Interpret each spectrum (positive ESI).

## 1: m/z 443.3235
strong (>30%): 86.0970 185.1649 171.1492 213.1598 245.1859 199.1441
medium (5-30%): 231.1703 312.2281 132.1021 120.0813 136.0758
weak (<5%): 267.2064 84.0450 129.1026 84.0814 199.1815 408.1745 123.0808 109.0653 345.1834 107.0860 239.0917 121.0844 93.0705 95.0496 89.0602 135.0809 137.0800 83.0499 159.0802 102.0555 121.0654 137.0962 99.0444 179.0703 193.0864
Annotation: Likely formula C22H42N4O5 ([M+H]+, ion C22H43N4O5+). tR 5.1 min.
Peak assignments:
- 86.0970 C5H12N+
- 120.0813 C8H10N+
- 132.1021 C6H14NO2+
- 136.0758 C8H10NO+
- 171.1492 C9H19N2O+
- 185.1649 C10H21N2O+
- 199.1441 C10H19N2O2+
- 213.1598 C11H21N2O2+
- 231.1703 C11H23N2O3+
- 245.1859 C12H25N2O3+
- 267.2064 C15H27N2O2+
- 312.2281 C16H30N3O3+

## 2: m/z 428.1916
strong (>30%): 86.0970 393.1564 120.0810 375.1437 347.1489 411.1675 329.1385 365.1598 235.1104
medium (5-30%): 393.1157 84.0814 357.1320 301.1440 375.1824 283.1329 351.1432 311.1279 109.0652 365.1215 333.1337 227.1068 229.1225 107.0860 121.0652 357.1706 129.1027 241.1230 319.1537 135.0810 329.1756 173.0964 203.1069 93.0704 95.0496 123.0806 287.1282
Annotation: Ion formula C20H30NO9+; adduct and structure open. tR 5.2 min.
Peak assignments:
- 93.0704 C7H9+
- 95.0496 C6H7O+
- 107.0860 C8H11+
- 109.0652 C7H9O+
- 121.0652 C8H9O+
- 123.0806 C8H11O+
- 135.0810 C9H11O+
- 173.0964 C12H13O+
- 203.1069 C13H15O2+
- 227.1068 C15H15O2+
- 229.1225 C15H17O2+
- 283.1329 C18H19O3+
- 287.1282 C17H19O4+
- 301.1440 C18H21O4+
- 311.1279 C19H19O4+
- 319.1537 C18H23O5+
- 329.1385 C19H21O5+ loss of CH9NO4
- 333.1337 C18H21O6+ loss of C2H9NO3
- 347.1489 C19H23O6+ loss of CH7NO3
- 351.1432 C18H23O7+ loss of C2H7NO2
- 365.1598 C19H25O7+ loss of CH5NO2
- 375.1437 C20H23O7+ loss of 2 H2O + NH3
- 393.1564 C20H25O8+ loss of H2O + NH3

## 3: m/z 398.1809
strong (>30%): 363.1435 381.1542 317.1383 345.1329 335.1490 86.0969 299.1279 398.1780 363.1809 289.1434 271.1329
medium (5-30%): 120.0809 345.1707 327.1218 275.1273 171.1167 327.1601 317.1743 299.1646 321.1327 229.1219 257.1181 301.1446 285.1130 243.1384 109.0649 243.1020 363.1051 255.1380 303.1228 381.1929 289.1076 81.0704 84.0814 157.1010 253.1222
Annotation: Ion formula C19H28NO8+; adduct and structure open. tR 5.2 min.
Peak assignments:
- 81.0704 C6H9+
- 109.0649 C7H9O+
- 157.1010 C12H13+
- 171.1167 C13H15+
- 229.1219 C15H17O2+
- 243.1384 C16H19O2+
- 253.1222 C17H17O2+
- 255.1380 C17H19O2+
- 257.1181 C16H17O3+
- 271.1329 C17H19O3+
- 275.1273 C16H19O4+
- 285.1130 C17H17O4+
- 289.1076 C16H17O5+
- 289.1434 C17H21O4+
- 299.1279 C18H19O4+ loss of CH9NO4
- 301.1446 C18H21O4+ loss of CH7NO4
- 303.1228 C17H19O5+ loss of C2H9NO3
- 317.1383 C18H21O5+ loss of CH7NO3
- 321.1327 C17H21O6+ loss of C2H7NO2
- 327.1218 C19H19O5+ loss of H9NO3
- 335.1490 C18H23O6+ loss of CH5NO2
- 345.1329 C19H21O6+ loss of 2 H2O + NH3
- 363.1435 C19H23O7+ loss of H2O + NH3
- 381.1542 C19H25O8+ loss of NH3
- 398.1780 C19H28NO8+ (precursor)

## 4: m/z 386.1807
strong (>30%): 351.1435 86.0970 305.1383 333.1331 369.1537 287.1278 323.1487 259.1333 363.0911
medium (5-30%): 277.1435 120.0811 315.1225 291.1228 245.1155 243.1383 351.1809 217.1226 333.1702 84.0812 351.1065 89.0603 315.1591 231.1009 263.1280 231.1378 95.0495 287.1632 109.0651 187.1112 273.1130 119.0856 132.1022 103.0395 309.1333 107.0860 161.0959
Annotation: Ion formula C18H28NO8+; adduct and structure open. tR 5.2 min.
Peak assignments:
- 89.0603 C4H9O2+
- 95.0495 C6H7O+
- 103.0395 C4H7O3+
- 107.0860 C8H11+
- 109.0651 C7H9O+
- 119.0856 C9H11+
- 161.0959 C11H13O+
- 187.1112 C13H15O+
- 217.1226 C14H17O2+
- 231.1378 C15H19O2+
- 243.1383 C16H19O2+
- 259.1333 C16H19O3+
- 263.1280 C15H19O4+
- 273.1130 C16H17O4+
- 277.1435 C16H21O4+
- 287.1278 C17H19O4+ loss of CH9NO4
- 291.1228 C16H19O5+ loss of C2H9NO3
- 305.1383 C17H21O5+ loss of CH7NO3
- 309.1333 C16H21O6+ loss of C2H7NO2
- 315.1225 C18H19O5+ loss of H9NO3
- 323.1487 C17H23O6+ loss of CH5NO2
- 333.1331 C18H21O6+ loss of 2 H2O + NH3
- 351.1435 C18H23O7+ loss of H2O + NH3
- 369.1537 C18H25O8+ loss of NH3

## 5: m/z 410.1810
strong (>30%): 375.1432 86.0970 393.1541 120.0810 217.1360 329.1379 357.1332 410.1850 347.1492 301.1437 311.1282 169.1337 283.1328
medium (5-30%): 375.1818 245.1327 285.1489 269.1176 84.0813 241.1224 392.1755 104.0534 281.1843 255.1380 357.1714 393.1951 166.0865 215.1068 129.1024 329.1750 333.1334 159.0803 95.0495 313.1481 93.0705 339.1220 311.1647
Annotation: Ion formula C20H28NO8+; adduct and structure open. tR 5.2 min.
Peak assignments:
- 93.0705 C7H9+
- 95.0495 C6H7O+
- 159.0803 C11H11O+
- 166.0865 C9H12NO2+
- 215.1068 C14H15O2+
- 241.1224 C16H17O2+
- 245.1327 C19H17+
- 255.1380 C17H19O2+
- 269.1176 C17H17O3+
- 283.1328 C18H19O3+
- 285.1489 C18H21O3+
- 301.1437 C18H21O4+
- 311.1282 C19H19O4+ loss of CH9NO4
- 329.1379 C19H21O5+ loss of CH7NO3
- 333.1334 C18H21O6+ loss of C2H7NO2
- 339.1220 C20H19O5+ loss of H9NO3
- 347.1492 C19H23O6+ loss of CH5NO2
- 357.1332 C20H21O6+ loss of 2 H2O + NH3
- 375.1432 C20H23O7+ loss of H2O + NH3
- 393.1541 C20H25O8+ loss of NH3
- 410.1850 C20H28NO8+ (precursor)

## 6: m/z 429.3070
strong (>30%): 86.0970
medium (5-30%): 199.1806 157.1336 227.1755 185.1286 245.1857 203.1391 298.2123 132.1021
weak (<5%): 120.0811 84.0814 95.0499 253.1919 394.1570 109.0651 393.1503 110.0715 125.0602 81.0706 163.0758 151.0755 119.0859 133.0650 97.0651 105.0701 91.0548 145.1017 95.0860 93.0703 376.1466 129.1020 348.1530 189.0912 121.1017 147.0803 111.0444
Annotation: Likely formula C21H40N4O5 ([M+H]+, ion C21H41N4O5+). Likely class: Polypeptides. tR 5.2 min.
Peak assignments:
- 86.0970 C5H12N+
- 132.1021 C6H14NO2+
- 157.1336 C8H17N2O+
- 185.1286 C9H17N2O2+
- 199.1806 C11H23N2O+
- 203.1391 C9H19N2O3+
- 227.1755 C12H23N2O2+
- 245.1857 C12H25N2O3+
- 298.2123 C15H28N3O3+

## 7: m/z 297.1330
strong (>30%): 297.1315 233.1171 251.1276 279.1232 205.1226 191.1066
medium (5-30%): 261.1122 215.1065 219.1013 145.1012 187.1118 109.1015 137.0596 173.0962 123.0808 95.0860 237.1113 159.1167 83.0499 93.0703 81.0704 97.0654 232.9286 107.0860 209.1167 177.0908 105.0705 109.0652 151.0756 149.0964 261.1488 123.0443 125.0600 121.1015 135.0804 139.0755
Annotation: Not annotated. tR 5.2 min.

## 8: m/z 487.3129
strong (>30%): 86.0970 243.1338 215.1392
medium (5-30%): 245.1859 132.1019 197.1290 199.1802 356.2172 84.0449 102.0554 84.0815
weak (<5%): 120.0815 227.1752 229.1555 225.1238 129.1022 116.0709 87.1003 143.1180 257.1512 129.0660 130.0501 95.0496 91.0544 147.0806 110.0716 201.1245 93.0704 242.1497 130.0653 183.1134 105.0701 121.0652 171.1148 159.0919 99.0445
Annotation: Likely formula C23H42N4O7 ([M+H]+, ion C23H43N4O7+). tR 5.3 min.
Peak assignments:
- 84.0449 C4H6NO+
- 84.0815 C5H10N+
- 86.0970 C5H12N+
- 102.0554 C4H8NO2+
- 120.0815 C8H10N+
- 132.1019 C6H14NO2+
- 197.1290 C10H17N2O2+
- 199.1802 C11H23N2O+
- 215.1392 C10H19N2O3+
- 227.1752 C12H23N2O2+
- 229.1555 C11H21N2O3+
- 243.1338 C11H19N2O4+
- 245.1859 C12H25N2O3+
- 356.2172 C17H30N3O5+

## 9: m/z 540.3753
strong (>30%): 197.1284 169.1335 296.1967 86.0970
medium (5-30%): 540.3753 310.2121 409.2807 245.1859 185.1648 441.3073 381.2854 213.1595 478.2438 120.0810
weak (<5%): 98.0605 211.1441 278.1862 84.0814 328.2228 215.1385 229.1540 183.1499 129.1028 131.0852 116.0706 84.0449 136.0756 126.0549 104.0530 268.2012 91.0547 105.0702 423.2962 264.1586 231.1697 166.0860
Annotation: Likely formula C27H49N5O6 ([M+H]+, ion C27H50N5O6+). tR 5.3 min.
Peak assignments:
- 86.0970 C5H12N+
- 98.0605 C5H8NO+
- 120.0810 C8H10N+
- 169.1335 C9H17N2O+
- 185.1648 C10H21N2O+
- 197.1284 C10H17N2O2+
- 213.1595 C11H21N2O2+
- 245.1859 C12H25N2O3+
- 296.1967 C15H26N3O3+
- 310.2121 C16H28N3O3+
- 381.2854 C20H37N4O3+
- 409.2807 C21H37N4O4+
- 441.3073 C22H41N4O5+ loss of C5H9NO
- 540.3753 C27H50N5O6+ (precursor)

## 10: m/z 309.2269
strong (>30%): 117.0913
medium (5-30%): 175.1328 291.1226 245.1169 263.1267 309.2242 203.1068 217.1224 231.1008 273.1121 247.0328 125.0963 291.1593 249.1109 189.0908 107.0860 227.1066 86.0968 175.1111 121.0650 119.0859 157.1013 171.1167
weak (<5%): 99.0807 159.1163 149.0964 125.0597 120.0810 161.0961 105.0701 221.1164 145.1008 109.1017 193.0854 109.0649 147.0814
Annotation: Likely formula C15H32O6 ([M+H]+, ion C15H33O6+). tR 5.3 min.
Peak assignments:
- 99.0807 C6H11O+
- 105.0701 C8H9+
- 107.0860 C8H11+
- 109.0649 C7H9O+
- 109.1017 C8H13+
- 117.0913 C6H13O2+
- 119.0859 C9H11+
- 121.0650 C8H9O+
- 125.0597 C7H9O2+
- 125.0963 C8H13O+
- 145.1008 C11H13+
- 147.0814 C10H11O+
- 149.0964 C10H13O+
- 157.1013 C12H13+
- 159.1163 C12H15+
- 161.0961 C11H13O+
- 175.1328 C9H19O3+
- 309.2242 C15H33O6+ (precursor)

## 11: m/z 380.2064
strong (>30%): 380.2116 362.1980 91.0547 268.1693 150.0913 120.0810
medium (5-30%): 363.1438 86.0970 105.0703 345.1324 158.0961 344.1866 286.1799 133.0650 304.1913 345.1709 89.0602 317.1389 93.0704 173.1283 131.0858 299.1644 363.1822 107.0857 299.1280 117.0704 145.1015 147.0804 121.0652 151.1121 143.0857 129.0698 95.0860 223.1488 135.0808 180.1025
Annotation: Unassigned. tR 5.4 min.

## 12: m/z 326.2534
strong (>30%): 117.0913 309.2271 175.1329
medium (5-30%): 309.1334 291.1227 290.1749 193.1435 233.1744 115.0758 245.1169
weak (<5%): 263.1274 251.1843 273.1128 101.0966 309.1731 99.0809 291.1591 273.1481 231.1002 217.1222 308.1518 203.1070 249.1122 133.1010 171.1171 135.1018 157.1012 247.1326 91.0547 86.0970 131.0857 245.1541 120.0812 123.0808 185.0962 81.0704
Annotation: Likely formula C15H32O6 ([M+NH4]+, ion C15H36NO6+). Likely class: Organooxygen compounds. tR 5.4 min.
Peak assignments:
- 115.0758 C6H11O2+
- 117.0913 C6H13O2+
- 175.1329 C9H19O3+
- 193.1435 C9H21O4+
- 233.1744 C12H25O4+ loss of C3H11NO2
- 309.2271 C15H33O6+ loss of NH3

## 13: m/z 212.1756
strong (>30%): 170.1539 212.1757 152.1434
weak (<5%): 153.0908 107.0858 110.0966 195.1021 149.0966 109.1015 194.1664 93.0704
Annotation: Likely formula C11H21N3O ([M+H]+, ion C11H22N3O+). tR 5.4 min.
Peak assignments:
- 152.1434 C10H18N+ loss of CH4N2O
- 170.1539 C10H20NO+ loss of CH2N2
- 212.1757 C11H22N3O+ (precursor)

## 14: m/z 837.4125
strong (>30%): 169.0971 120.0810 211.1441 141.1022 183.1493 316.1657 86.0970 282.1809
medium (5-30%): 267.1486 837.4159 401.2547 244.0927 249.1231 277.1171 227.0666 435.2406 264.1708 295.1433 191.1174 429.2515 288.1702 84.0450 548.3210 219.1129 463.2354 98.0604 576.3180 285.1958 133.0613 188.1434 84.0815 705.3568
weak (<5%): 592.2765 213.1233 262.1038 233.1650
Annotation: Likely formula C41H56N8O11 ([M+H]+, ion C41H57N8O11+). tR 5.4 min.
Peak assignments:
- 84.0450 C4H6NO+
- 84.0815 C5H10N+
- 86.0970 C5H12N+
- 98.0604 C5H8NO+
- 120.0810 C8H10N+
- 133.0613 C4H9N2O3+
- 141.1022 C7H13N2O+
- 169.0971 C8H13N2O2+
- 183.1493 C10H19N2O+
- 188.1434 C13H18N+
- 191.1174 C11H15N2O+
- 211.1441 C11H19N2O2+
- 213.1233 C10H17N2O3+
- 219.1129 C12H15N2O2+
- 227.0666 C9H11N2O5+
- 244.0927 C9H14N3O5+
- 249.1231 C13H17N2O3+
- 262.1038 C9H16N3O6+
- 264.1708 C14H22N3O2+
- 282.1809 C14H24N3O3+
- 285.1958 C18H25N2O+
- 288.1702 C16H22N3O2+
- 316.1657 C17H22N3O3+
- 705.3568 C32H49N8O10+
- 837.4159 C41H57N8O11+ (precursor)

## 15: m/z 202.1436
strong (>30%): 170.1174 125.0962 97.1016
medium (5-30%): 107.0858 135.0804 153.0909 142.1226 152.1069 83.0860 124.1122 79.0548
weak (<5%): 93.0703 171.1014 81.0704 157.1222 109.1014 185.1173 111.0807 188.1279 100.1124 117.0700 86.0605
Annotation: Ion formula C10H20NO3+; adduct and structure open. tR 5.5 min.
Peak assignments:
- 79.0548 C6H7+
- 83.0860 C6H11+
- 93.0703 C7H9+
- 97.1016 C7H13+
- 107.0858 C8H11+ loss of C2H9NO3
- 124.1122 C8H14N+ loss of C2H6O3
- 125.0962 C8H13O+ loss of C2H7NO2
- 135.0804 C9H11O+ loss of CH9NO2
- 142.1226 C8H16NO+ loss of C2H4O2
- 152.1069 C9H14NO+ loss of CH6O2
- 153.0909 C9H13O2+ loss of CH7NO
- 170.1174 C9H16NO2+ loss of CH4O

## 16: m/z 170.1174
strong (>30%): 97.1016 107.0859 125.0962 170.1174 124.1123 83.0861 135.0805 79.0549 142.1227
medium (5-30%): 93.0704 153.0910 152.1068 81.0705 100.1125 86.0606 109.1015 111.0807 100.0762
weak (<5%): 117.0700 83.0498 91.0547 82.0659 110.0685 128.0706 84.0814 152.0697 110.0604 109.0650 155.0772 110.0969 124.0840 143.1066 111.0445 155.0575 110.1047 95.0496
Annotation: Ion formula C9H16NO2+; adduct and structure open. May be an in-source fragment. Co-elutes with scan 15, which gives this ion as a fragment: possibly formed in the source. tR 5.5 min.
Peak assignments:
- 79.0549 C6H7+ loss of C3H9NO2
- 81.0705 C6H9+ loss of C3H7NO2
- 83.0861 C6H11+ loss of C3H5NO2
- 86.0606 C4H8NO+ loss of C5H8O
- 93.0704 C7H9+ loss of C2H7NO2
- 97.1016 C7H13+ loss of C2H3NO2
- 100.0762 C5H10NO+ loss of C4H6O
- 100.1125 C6H14N+ loss of C3H2O2
- 107.0859 C8H11+ loss of CH5NO2
- 109.1015 C8H13+ loss of CH3NO2
- 111.0807 C7H11O+ loss of C2H5NO
- 117.0700 C9H9+ loss of 2 H2O + NH3
- 124.1123 C8H14N+ loss of CH2O2
- 125.0962 C8H13O+ loss of CH3NO
- 135.0805 C9H11O+ loss of H2O + NH3
- 142.1227 C8H16NO+ loss of CO
- 152.1068 C9H14NO+ loss of H2O
- 153.0910 C9H13O2+ loss of NH3
- 170.1174 C9H16NO2+ (precursor)

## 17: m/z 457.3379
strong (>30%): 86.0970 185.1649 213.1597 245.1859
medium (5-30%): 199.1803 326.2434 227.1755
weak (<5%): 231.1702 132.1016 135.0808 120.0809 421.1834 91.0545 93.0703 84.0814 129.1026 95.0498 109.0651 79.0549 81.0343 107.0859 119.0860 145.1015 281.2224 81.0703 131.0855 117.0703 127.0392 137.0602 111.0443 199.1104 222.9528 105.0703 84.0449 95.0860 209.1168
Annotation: Likely formula C23H44N4O5 ([M+H]+, ion C23H45N4O5+). tR 5.5 min.
Peak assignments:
- 86.0970 C5H12N+
- 185.1649 C10H21N2O+
- 199.1803 C11H23N2O+
- 213.1597 C11H21N2O2+
- 227.1755 C12H23N2O2+
- 231.1702 C11H23N2O3+
- 245.1859 C12H25N2O3+
- 326.2434 C17H32N3O3+

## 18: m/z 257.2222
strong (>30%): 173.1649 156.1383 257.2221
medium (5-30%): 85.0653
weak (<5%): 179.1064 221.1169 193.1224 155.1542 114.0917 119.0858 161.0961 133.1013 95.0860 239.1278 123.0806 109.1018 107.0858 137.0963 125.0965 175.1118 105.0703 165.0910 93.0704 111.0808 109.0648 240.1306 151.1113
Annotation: Likely formula C14H28N2O2 ([M+H]+, ion C14H29N2O2+). tR 5.7 min.
Ranked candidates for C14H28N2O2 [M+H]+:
- 3-methyl-N-[4-(3-methylbutanoylamino)butyl]butanamide, CC(C)CC(=O)NCCCCNC(=O)CC(C)C 0.10
- something else 0.90
Peak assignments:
- 85.0653 C5H9O+
- 156.1383 C9H18NO+
- 173.1649 C9H21N2O+ loss of C5H8O
- 257.2221 C14H29N2O2+ (precursor)

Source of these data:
Source given for the study: environmental samples
Mass spectrometer: Q Exactive
Run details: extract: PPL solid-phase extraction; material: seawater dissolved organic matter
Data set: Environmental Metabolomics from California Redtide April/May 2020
